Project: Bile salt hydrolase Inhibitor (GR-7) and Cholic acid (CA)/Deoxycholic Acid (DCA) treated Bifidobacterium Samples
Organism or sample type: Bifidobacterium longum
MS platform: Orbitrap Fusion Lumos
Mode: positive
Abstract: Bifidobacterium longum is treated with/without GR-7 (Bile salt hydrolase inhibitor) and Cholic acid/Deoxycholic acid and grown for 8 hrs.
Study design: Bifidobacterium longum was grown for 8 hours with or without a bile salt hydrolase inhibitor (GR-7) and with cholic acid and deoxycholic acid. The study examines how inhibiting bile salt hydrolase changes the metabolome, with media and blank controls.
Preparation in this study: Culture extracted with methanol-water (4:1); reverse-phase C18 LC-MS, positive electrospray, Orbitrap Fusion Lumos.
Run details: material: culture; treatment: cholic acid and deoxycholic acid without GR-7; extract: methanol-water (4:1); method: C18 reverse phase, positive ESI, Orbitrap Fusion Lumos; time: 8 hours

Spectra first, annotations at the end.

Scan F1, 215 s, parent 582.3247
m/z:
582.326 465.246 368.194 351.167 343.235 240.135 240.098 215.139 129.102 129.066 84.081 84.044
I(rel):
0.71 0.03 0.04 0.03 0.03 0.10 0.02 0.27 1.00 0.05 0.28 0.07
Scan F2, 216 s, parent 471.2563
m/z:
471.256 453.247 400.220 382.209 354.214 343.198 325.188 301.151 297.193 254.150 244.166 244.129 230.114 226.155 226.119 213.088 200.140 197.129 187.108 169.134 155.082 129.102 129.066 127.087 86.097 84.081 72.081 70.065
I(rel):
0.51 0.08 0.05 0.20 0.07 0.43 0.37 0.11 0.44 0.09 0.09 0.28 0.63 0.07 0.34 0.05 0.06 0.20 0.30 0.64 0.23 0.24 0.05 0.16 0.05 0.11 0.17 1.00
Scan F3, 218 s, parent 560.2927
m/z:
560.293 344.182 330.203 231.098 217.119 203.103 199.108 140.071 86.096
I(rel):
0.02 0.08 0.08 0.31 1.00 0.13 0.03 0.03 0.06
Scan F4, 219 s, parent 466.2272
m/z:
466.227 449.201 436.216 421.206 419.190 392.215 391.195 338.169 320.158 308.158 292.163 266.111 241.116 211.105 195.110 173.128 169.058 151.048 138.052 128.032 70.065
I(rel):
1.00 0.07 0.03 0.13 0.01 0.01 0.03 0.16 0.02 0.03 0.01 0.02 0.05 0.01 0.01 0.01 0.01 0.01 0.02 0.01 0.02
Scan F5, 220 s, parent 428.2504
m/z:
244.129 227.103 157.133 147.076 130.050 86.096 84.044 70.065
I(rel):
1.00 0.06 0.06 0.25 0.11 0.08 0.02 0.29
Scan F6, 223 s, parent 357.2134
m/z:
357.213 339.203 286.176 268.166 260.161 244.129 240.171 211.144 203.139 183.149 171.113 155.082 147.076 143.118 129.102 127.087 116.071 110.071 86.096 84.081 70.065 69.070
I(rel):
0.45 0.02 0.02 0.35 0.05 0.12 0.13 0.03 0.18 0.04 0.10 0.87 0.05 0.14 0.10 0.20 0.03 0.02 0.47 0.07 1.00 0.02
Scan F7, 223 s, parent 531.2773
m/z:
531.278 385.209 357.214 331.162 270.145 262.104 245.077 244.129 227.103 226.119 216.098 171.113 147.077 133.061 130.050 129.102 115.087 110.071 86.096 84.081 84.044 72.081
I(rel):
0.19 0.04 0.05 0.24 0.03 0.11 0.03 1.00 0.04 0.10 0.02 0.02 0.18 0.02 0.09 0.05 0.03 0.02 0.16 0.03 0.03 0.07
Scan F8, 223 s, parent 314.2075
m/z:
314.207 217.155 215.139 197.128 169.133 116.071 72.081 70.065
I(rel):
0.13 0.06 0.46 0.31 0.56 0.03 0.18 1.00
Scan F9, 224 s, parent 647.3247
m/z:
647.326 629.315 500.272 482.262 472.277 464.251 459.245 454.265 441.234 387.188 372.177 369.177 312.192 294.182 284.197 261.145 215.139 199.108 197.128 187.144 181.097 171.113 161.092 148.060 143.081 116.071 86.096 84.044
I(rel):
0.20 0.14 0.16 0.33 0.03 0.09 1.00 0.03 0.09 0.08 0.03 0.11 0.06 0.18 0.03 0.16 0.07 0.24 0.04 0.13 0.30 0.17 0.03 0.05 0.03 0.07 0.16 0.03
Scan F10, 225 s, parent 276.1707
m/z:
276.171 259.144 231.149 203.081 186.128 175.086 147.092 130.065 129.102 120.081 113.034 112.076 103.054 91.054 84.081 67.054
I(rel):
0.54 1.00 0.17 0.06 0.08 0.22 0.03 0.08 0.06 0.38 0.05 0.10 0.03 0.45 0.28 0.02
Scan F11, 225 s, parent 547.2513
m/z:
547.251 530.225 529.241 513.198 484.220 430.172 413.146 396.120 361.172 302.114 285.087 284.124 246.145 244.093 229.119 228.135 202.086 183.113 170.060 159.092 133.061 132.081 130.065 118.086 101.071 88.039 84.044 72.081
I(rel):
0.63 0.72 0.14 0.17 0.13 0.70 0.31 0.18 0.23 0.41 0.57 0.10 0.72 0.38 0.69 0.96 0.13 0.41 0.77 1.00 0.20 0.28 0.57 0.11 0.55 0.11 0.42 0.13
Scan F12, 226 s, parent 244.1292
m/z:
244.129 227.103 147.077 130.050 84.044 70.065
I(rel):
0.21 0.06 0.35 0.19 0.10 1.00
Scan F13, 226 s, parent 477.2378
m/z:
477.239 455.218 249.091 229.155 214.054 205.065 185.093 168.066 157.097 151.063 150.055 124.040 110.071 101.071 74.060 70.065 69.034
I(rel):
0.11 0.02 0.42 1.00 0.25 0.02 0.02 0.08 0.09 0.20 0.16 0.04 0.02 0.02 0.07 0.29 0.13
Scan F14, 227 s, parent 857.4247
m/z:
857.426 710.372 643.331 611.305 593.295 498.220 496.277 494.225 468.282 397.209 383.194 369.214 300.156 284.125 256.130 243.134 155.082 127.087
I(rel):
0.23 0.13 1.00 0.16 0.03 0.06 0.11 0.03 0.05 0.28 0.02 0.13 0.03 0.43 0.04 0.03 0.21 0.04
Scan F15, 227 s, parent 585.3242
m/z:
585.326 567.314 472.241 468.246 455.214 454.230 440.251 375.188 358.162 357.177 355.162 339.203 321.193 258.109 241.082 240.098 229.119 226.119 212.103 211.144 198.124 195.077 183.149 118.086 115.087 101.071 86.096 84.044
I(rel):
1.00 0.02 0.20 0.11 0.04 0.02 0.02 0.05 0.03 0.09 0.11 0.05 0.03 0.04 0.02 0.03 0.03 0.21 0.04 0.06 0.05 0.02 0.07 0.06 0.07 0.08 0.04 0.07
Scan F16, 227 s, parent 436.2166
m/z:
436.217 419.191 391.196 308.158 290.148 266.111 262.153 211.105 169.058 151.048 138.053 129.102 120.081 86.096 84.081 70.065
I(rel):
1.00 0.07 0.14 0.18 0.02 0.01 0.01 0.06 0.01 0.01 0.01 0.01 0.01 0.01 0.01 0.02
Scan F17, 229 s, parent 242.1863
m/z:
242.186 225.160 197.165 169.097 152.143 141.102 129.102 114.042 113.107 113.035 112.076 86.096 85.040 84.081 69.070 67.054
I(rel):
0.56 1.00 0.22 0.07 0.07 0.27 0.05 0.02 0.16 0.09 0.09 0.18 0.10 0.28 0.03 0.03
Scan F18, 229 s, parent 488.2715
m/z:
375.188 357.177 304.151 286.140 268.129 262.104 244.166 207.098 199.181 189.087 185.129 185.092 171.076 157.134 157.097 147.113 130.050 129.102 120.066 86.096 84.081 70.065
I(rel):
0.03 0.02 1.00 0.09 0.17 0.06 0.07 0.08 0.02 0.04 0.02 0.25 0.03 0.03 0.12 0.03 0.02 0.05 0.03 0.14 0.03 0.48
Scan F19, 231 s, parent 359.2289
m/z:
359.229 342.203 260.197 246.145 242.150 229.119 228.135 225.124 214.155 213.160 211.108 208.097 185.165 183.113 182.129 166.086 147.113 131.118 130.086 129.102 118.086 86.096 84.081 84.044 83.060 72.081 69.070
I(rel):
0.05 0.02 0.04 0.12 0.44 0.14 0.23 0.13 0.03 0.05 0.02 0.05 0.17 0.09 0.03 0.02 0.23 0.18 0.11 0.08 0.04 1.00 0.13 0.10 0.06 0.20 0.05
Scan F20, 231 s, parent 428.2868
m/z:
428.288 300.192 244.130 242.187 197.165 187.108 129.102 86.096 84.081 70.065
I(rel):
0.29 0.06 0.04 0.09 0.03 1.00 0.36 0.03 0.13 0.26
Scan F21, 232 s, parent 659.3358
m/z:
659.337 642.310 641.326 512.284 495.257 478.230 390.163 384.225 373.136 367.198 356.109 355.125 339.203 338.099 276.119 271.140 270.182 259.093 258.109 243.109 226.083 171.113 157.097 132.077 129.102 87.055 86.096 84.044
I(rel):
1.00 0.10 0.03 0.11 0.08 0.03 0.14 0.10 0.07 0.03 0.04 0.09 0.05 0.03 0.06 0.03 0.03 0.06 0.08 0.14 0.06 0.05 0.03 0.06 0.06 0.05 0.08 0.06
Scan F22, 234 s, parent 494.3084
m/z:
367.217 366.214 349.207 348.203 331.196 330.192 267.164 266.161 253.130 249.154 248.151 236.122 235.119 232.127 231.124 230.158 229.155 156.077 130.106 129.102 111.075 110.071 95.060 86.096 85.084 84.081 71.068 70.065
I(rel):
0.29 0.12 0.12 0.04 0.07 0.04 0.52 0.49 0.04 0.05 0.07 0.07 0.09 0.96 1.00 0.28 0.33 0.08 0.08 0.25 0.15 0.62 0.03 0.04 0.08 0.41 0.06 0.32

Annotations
F1 (582.3247): C26H44N7O8+; most likely C26H43N7O8 as [M+H]+. No structure assigned. Class: Polypeptides.
Peak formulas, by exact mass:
  582.326 precursor
  240.135 C11H18N3O3+
  215.139 C10H19N2O3+
  129.102 C6H13N2O+
  129.066 C5H9N2O2+
  84.081 C5H10N+
  84.044 C4H6NO+
F2 (471.2563): C20H35N6O7+; most likely C20H34N6O7 as [M+H]+. No structure assigned. Class: Polypeptides.
Peak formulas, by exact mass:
  471.256 precursor
  382.209 C17H28N5O5+ (C3H7NO2 lost)
  354.214 C16H28N5O4+ (C4H7NO3 lost)
  343.198 C15H27N4O5+ (C5H8N2O2 lost)
  325.188 C15H25N4O4+ (C5H10N2O3 lost)
  301.151 C12H21N4O5+ (C8H14N2O2 lost)
  297.193 C14H25N4O3+ (C6H10N2O4 lost)
  254.150 C12H20N3O3+
  244.166 C11H22N3O3+
  244.129 C10H18N3O4+
  230.114 C9H16N3O4+
  226.155 C11H20N3O2+
  226.119 C10H16N3O3+
  200.140 C9H18N3O2+
  197.129 C10H17N2O2+
  187.108 C8H15N2O3+
  169.134 C9H17N2O+
  155.082 C7H11N2O2+
  129.102 C6H13N2O+
  129.066 C5H9N2O2+
  127.087 C6H11N2O+
  86.097 C5H12N+
  84.081 C5H10N+
  72.081 C4H10N+
  70.065 C4H8N+
F3 (560.2927): C24H42N5O10+; most likely C24H41N5O10 as [M+H]+. No structure assigned. Class: Polypeptides.
Structure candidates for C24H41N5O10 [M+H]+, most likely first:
  CCC(C)C(NC(=O)C(CCC(=O)O)NC(=O)C(N)C(C)O)C(=O)N1CCCC1C(=O)NC(C(=O)O)C(C)O (in silico): 0.12
  CC(C)CC(NC(=O)C(CCC(=O)O)NC(=O)C(N)C(C)O)C(=O)N1CCCC1C(=O)NC(C(=O)O)C(C)O (in silico): 0.07
  other: 0.81
Peak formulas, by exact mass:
  560.293 precursor
  344.182 C15H26N3O6+
  330.203 C15H28N3O5+
  231.098 C9H15N2O5+
  217.119 C9H17N2O4+
  203.103 C8H15N2O4+
  86.096 C5H12N+
F4 (466.2272): C19H33N5NaO7+; most likely C19H33N5O7 as [M+Na]+. No structure assigned.
Peak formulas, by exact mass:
  466.227 precursor
  449.201 C19H30N4NaO7+ (NH3 lost)
  436.216 C18H31N5NaO6+ (CH2O lost)
  421.206 C18H30N4NaO6+ (CH3NO lost)
  419.190 C18H28N4NaO6+ (CH5NO lost)
  392.215 C18H31N3NaO5+ (CH2N2O2 lost)
  391.195 C17H28N4NaO5+ (C2H5NO2 lost)
  338.169 C14H25N3NaO5+ (C5H8N2O2 lost)
  320.158 C14H23N3NaO4+ (C5H10N2O3 lost)
  308.158 C13H23N3NaO4+ (C6H10N2O3 lost)
  292.163 C13H23N3NaO3+ (C6H10N2O4 lost)
  266.111 C10H17N3NaO4+
  241.116 C9H18N2NaO4+
  211.105 C8H16N2NaO3+
  195.110 C8H16N2NaO2+
  173.128 C8H17N2O2+
  169.058 C5H10N2NaO3+
  151.048 C5H8N2NaO2+
  138.052 C5H9NNaO2+
  128.032 C3H7NNaO3+
  70.065 C4H8N+
F5 (428.2504): C19H34N5O6+; most likely C19H33N5O6 as [M+H]+. No structure assigned. Class: Polypeptides.
Structure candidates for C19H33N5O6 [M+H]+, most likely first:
  CCC(C)C(NC(=O)C(C)N)C(=O)N1CCCC1C(=O)NC(CCC(N)=O)C(=O)O (in silico): 0.10
  CC(C)CC(NC(=O)C(C)N)C(=O)N1CCCC1C(=O)NC(CCC(N)=O)C(=O)O (in silico): 0.07
  other: 0.83
Peak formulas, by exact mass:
  244.129 C10H18N3O4+ (C9H16N2O2 lost)
  227.103 C10H15N2O4+
  157.133 C8H17N2O+
  147.076 C5H11N2O3+
  130.050 C5H8NO3+
  86.096 C5H12N+
  70.065 C4H8N+
F6 (357.2134): C16H29N4O5+; most likely C16H28N4O5 as [M+H]+. No structure assigned. Class: Polypeptides.
Structure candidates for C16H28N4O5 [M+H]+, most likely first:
  CCC(C)C(NC(=O)CNC(=O)C1CCCN1)C(=O)NC(C)C(=O)O (in silico): 0.08
  CC(C)CC(NC(=O)CNC(=O)C1CCCN1)C(=O)NC(C)C(=O)O (in silico): 0.03
  other: 0.89
Peak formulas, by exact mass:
  357.213 precursor
  268.166 C13H22N3O3+ (C3H7NO2 lost)
  260.161 C11H22N3O4+ (C5H7NO lost)
  244.129 C10H18N3O4+ (C6H11NO lost)
  240.171 C12H22N3O2+ (C4H7NO3 lost)
  203.139 C9H19N2O3+ (C7H10N2O2 lost)
  183.149 C10H19N2O+ (C6H10N2O4 lost)
  171.113 C8H15N2O2+ (C8H14N2O3 lost)
  155.082 C7H11N2O2+
  147.076 C5H11N2O3+
  143.118 C7H15N2O+
  129.102 C6H13N2O+
  127.087 C6H11N2O+
  86.096 C5H12N+
  84.081 C5H10N+
  70.065 C4H8N+
F7 (531.2773): C22H39N6O9+; most likely C22H38N6O9 as [M+H]+. No structure assigned. Class: Polypeptides. Confidence 0.96.
Peak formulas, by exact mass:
  531.278 precursor
  357.214 C16H29N4O5+ (C6H10N2O4 lost)
  331.162 C13H23N4O6+
  262.104 C9H16N3O6+
  244.129 C10H18N3O4+
  226.119 C10H16N3O3+
  147.077 C5H11N2O3+
  130.050 C5H8NO3+
  129.102 C6H13N2O+
  86.096 C5H12N+
  72.081 C4H10N+
F8 (314.2075): C15H28N3O4+; most likely C15H27N3O4 as [M+H]+. No structure assigned. Class: Carboxylic acids and derivatives. Confidence 0.98.
Structure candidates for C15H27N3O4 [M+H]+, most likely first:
  Val-Pro-Val, CC(C)C(N)C(=O)N1CCCC1C(=O)NC(C(=O)O)C(C)C: 0.22
  Pro-Val-Val, CC(C)C(NC(=O)C(NC(=O)C1CCCN1)C(C)C)C(=O)O: 0.08
  Val-Val-Pro, CC(C)C(N)C(=O)NC(C(=O)N1CCCC1C(=O)O)C(C)C: 0.06
  other: 0.64
Peak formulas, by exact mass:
  314.207 precursor
  217.155 C10H21N2O3+ (C5H7NO lost)
  215.139 C10H19N2O3+ (C5H9NO lost)
  197.128 C10H17N2O2+ (C5H11NO2 lost)
  169.133 C9H17N2O+ (C6H11NO3 lost)
  72.081 C4H10N+
  70.065 C4H8N+
F9 (647.3247): C27H47N6O12+; most likely C27H46N6O12 as [M+H]+. No structure assigned. Class: Polypeptides. Confidence 0.96.
Peak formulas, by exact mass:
  647.326 precursor
  629.315 C27H45N6O11+ (H2O lost)
  500.272 C22H38N5O8+ (C5H9NO4 lost)
  482.262 C22H36N5O7+ (C5H11NO5 lost)
  464.251 C22H34N5O6+ (C5H13NO6 lost)
  459.245 C20H35N4O8+ (C7H12N2O4 lost)
  441.234 C20H33N4O7+
  369.177 C16H25N4O6+
  312.192 C15H26N3O4+
  294.182 C15H24N3O3+
  261.145 C11H21N2O5+
  215.139 C10H19N2O3+
  199.108 C9H15N2O3+
  187.144 C9H19N2O2+
  181.097 C9H13N2O2+
  171.113 C8H15N2O2+
  148.060 C5H10NO4+
  116.071 C5H10NO2+
  86.096 C5H12N+
F10 (276.1707): C15H22N3O2+; most likely C15H21N3O2 as [M+H]+. No structure assigned. Class: Carboxylic acids and derivatives.
Structure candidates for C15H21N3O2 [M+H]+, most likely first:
  3-(4-aminobutyl)-6-benzylpiperazine-2,5-dione, NCCCCC1NC(=O)C(Cc2ccccc2)NC1=O: 0.17
  CC(C)(N)CC1NC(=O)C(Cc2ccccc2)NC1=O (in silico): 0.05
  other: 0.78
Peak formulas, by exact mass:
  276.171 precursor
  259.144 C15H19N2O2+ (NH3 lost)
  231.149 C14H19N2O+ (CH3NO lost)
  203.081 C11H11N2O2+ (C4H11N lost)
  186.128 C13H16N+ (C2H6N2O2 lost)
  175.086 C10H11N2O+ (C5H11NO lost)
  130.065 C9H8N+ (C6H14N2O2 lost)
  129.102 C6H13N2O+ (C9H9NO lost)
  120.081 C8H10N+ (C7H12N2O2 lost)
  113.034 C4H5N2O2+ (C11H17N lost)
  112.076 C6H10NO+ (C9H12N2O lost)
  91.054 C7H7+ (C8H15N3O2 lost)
  84.081 C5H10N+ (C10H12N2O2 lost)
F11 (547.2513): C25H35N6O8+; most likely C25H34N6O8 as [M+H]+. No structure assigned. Class: Polypeptides.
Structure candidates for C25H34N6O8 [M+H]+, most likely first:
  CC(C)C(NC(=O)C(CCC(N)=O)NC(=O)C(CC(=O)O)NC(=O)C(N)Cc1c[nH]c2ccccc12)C(=O)O (in silico): 0.22
  other: 0.78
Peak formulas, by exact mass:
  547.251 precursor
  530.225 C25H32N5O8+ (NH3 lost)
  529.241 C25H33N6O7+ (H2O lost)
  484.220 C24H30N5O6+ (CH5NO2 lost)
  430.172 C20H24N5O6+ (C5H11NO2 lost)
  413.146 C20H21N4O6+ (C5H14N2O2 lost)
  361.172 C14H25N4O7+ (C11H10N2O lost)
  302.114 C15H16N3O4+
  284.124 C12H18N3O5+
  246.145 C10H20N3O4+
  244.093 C9H14N3O5+
  228.135 C10H18N3O3+
  202.086 C12H12NO2+
  183.113 C9H15N2O2+
  170.060 C11H8NO+
  159.092 C10H11N2+
  133.061 C4H9N2O3+
  132.081 C9H10N+
  130.065 C9H8N+
  118.086 C5H12NO2+
  101.071 C4H9N2O+
  88.039 C3H6NO2+
  84.044 C4H6NO+
  72.081 C4H10N+
F12 (244.1292): Ion formula C10H18N3O4+; adduct and structure open. Class: Carboxylic acids and derivatives. May be an in-source fragment of F7.
Peak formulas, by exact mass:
  244.129 precursor
  227.103 C10H15N2O4+ (NH3 lost)
  147.077 C5H11N2O3+ (C5H7NO lost)
  130.050 C5H8NO3+ (C5H10N2O lost)
  84.044 C4H6NO+ (C6H12N2O3 lost)
  70.065 C4H8N+ (C6H10N2O4 lost)
F13 (477.2378): Ion formula C20H37N4O7S+; adduct and structure open. Class: Polypeptides. Confidence 0.97.
Peak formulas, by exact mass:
  477.239 precursor
  229.155 C11H21N2O3+
  214.054 C9H12NO3S+
  168.066 C8H10NO3+
  157.097 C7H13N2O2+
  151.063 C8H9NO2+•
  150.055 C8H8NO2+
  74.060 C3H8NO+
  70.065 C4H8N+
  69.034 C4H5O+
F14 (857.4247): C37H61N8O15+; most likely C37H60N8O15 as [M+H]+. No structure assigned. Confidence 0.99.
Peak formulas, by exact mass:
  857.426 precursor
  468.282 C22H38N5O6+
  155.082 C7H11N2O2+
  127.087 C6H11N2O+
F15 (585.3242): C26H45N6O9+; most likely C26H44N6O9 as [M+H]+. No structure assigned. Confidence 0.99.
Structure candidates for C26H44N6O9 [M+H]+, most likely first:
  CC(C)CC(N)C(=O)N1CCCC1C(=O)NC(CCC(N)=O)C(=O)NC(CCC(=O)O)C(=O)NC(C(=O)O)C(C)C (in silico): 0.11
  CCC(C)C(N)C(=O)N1CCCC1C(=O)NC(CCC(N)=O)C(=O)NC(CCC(=O)O)C(=O)NC(C(=O)O)C(C)C (in silico): 0.06
  other: 0.83
Peak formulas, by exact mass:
  585.326 precursor
  567.314 C26H43N6O8+ (H2O lost)
  472.241 C20H34N5O8+ (C6H11NO lost)
  468.246 C21H34N5O7+ (C5H11NO2 lost)
  455.214 C20H31N4O8+ (C6H14N2O lost)
  454.230 C20H32N5O7+ (C6H13NO2 lost)
  375.188 C15H27N4O7+
  358.162 C15H24N3O7+
  357.177 C15H25N4O6+
  355.162 C15H23N4O6+
  339.203 C16H27N4O4+
  321.193 C16H25N4O3+
  258.109 C10H16N3O5+
  240.098 C10H14N3O4+
  226.119 C10H16N3O3+
  212.103 C9H14N3O3+
  211.144 C11H19N2O2+
  198.124 C9H16N3O2+
  195.077 C9H11N2O3+
  183.149 C10H19N2O+
  118.086 C5H12NO2+
  115.087 C5H11N2O+
  101.071 C4H9N2O+
  86.096 C5H12N+
  84.044 C4H6NO+
F16 (436.2166): C18H31N5NaO6+; most likely C18H31N5O6 as [M+Na]+. No structure assigned. Class: Polypeptides.
Structure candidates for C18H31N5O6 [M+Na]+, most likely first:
  CC(C)CC(N)C(=O)NCC(=O)N1CCCC1C(=O)NC(CCC(N)=O)C(=O)O (in silico): 0.07
  CCC(C)C(N)C(=O)NCC(=O)N1CCCC1C(=O)NC(CCC(N)=O)C(=O)O (in silico): 0.03
  other: 0.90
Peak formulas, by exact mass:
  436.217 precursor
  419.191 C18H28N4NaO6+ (NH3 lost)
  391.196 C17H28N4NaO5+ (CH3NO lost)
  308.158 C13H23N3NaO4+ (C5H8N2O2 lost)
  290.148 C13H21N3NaO3+ (C5H10N2O3 lost)
  266.111 C10H17N3NaO4+ (C8H14N2O2 lost)
  262.153 C12H21N3NaO2+ (C6H10N2O4 lost)
  211.105 C8H16N2NaO3+
  138.053 C5H9NNaO2+
  129.102 C6H13N2O+
  120.081 C8H10N+
  84.081 C5H10N+
  70.065 C4H8N+
F17 (242.1863): Ion formula C12H24N3O2+; adduct and structure open. Possibly formed in the source. Confidence 0.96.
Peak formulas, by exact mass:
  242.186 precursor
  225.160 C12H21N2O2+ (NH3 lost)
  197.165 C11H21N2O+ (CH3NO lost)
  169.097 C8H13N2O2+ (C4H11N lost)
  152.143 C10H18N+ (C2H6N2O2 lost)
  141.102 C7H13N2O+ (C5H11NO lost)
  129.102 C6H13N2O+ (C6H11NO lost)
  113.107 C6H13N2+ (C6H11NO2 lost)
  113.035 C4H5N2O2+ (C8H19N lost)
  112.076 C6H10NO+ (C6H14N2O lost)
  86.096 C5H12N+ (C7H12N2O2 lost)
  85.040 C3H5N2O+ (C9H19NO lost)
  84.081 C5H10N+ (C7H14N2O2 lost)
F18 (488.2715): C21H38N5O8+; most likely C21H37N5O8 as [M+H]+. No structure assigned. Class: Polypeptides.
Structure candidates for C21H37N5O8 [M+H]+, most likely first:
  CC(C)CC(N)C(=O)NC(C)C(=O)N1CCCC1C(=O)NC(CO)C(=O)NC(C(=O)O)C(C)O: 0.07
  CC(C)CC(NC(=O)C(C)N)C(=O)N1CCCC1C(=O)NC(CO)C(=O)NC(C(=O)O)C(C)O (in silico): 0.03
  other: 0.90
Peak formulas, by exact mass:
  304.151 C12H22N3O6+ (C9H16N2O2 lost)
  286.140 C12H20N3O5+
  268.129 C12H18N3O4+
  262.104 C9H16N3O6+
  244.166 C11H22N3O3+
  207.098 C7H15N2O5+
  185.092 C8H13N2O3+
  157.097 C7H13N2O2+
  129.102 C6H13N2O+
  86.096 C5H12N+
  70.065 C4H8N+
F19 (359.2289): C16H31N4O5+; most likely C16H30N4O5 as [M+H]+. No structure assigned. Class: Carboxylic acids and derivatives.
Structure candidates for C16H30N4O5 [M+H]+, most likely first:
  Ile-Gln-Val, CCC(C)C(N)C(=O)NC(CCC(N)=O)C(=O)NC(C(=O)O)C(C)C: 0.19
  Leu-Gln-Val, CC(C)CC(N)C(=O)NC(CCC(N)=O)C(=O)NC(C(=O)O)C(C)C: 0.11
  other: 0.70
Peak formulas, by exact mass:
  359.229 precursor
  246.145 C10H20N3O4+ (C6H11NO lost)
  242.150 C11H20N3O3+ (C5H11NO2 lost)
  229.119 C10H17N2O4+ (C6H14N2O lost)
  228.135 C10H18N3O3+ (C6H13NO2 lost)
  225.124 C11H17N2O3+ (C5H14N2O2 lost)
  213.160 C11H21N2O2+ (C5H10N2O3 lost)
  185.165 C10H21N2O+ (C6H10N2O4 lost)
  183.113 C9H15N2O2+ (C7H16N2O3 lost)
  147.113 C6H15N2O2+
  131.118 C6H15N2O+
  130.086 C6H12NO2+
  129.102 C6H13N2O+
  118.086 C5H12NO2+
  86.096 C5H12N+
  84.081 C5H10N+
  84.044 C4H6NO+
  83.060 C4H7N2+
  72.081 C4H10N+
  69.070 C5H9+
F20 (428.2868): C20H38N5O5+; most likely C20H37N5O5 as [M+H]+. No structure assigned. Class: Polypeptides. Confidence 0.95.
Peak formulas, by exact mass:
  428.288 precursor
  300.192 C14H26N3O4+ (C6H12N2O lost)
  242.187 C12H24N3O2+ (C8H14N2O3 lost)
  187.108 C8H15N2O3+
  129.102 C6H13N2O+
  84.081 C5H10N+
  70.065 C4H8N+
F21 (659.3358): C27H47N8O11+; most likely C27H46N8O11 as [M+H]+. No structure assigned. Class: Polypeptides.
Peak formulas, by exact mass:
  659.337 precursor
  642.310 C27H44N7O11+ (NH3 lost)
  641.326 C27H45N8O10+ (H2O lost)
  478.230 C22H32N5O7+ (C5H15N3O4 lost)
  367.198 C19H29NO6+•
  270.182 C13H24N3O3+
  171.113 C8H15N2O2+
  157.097 C7H13N2O2+
  132.077 C4H10N3O2+
  129.102 C6H13N2O+
  87.055 C3H7N2O+
  86.096 C5H12N+
  84.044 C4H6NO+
F22 (494.3084): C23H40N7O5+; most likely C23H39N7O5 as [M+H]+. No structure assigned. Class: Polypeptides. Confidence 1.00.
Peak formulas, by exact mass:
  366.214 C17H28N5O4+ (C6H12N2O lost)
  348.203 C17H26N5O3+ (C6H14N2O2 lost)
  266.161 C12H20N5O2+
  248.151 C12H18N5O+
  235.119 C11H15N4O2+
  231.124 C12H15N4O+
  229.155 C11H21N2O3+
  156.077 C6H10N3O2+
  129.102 C6H13N2O+
  110.071 C5H8N3+
  84.081 C5H10N+
  70.065 C4H8N+
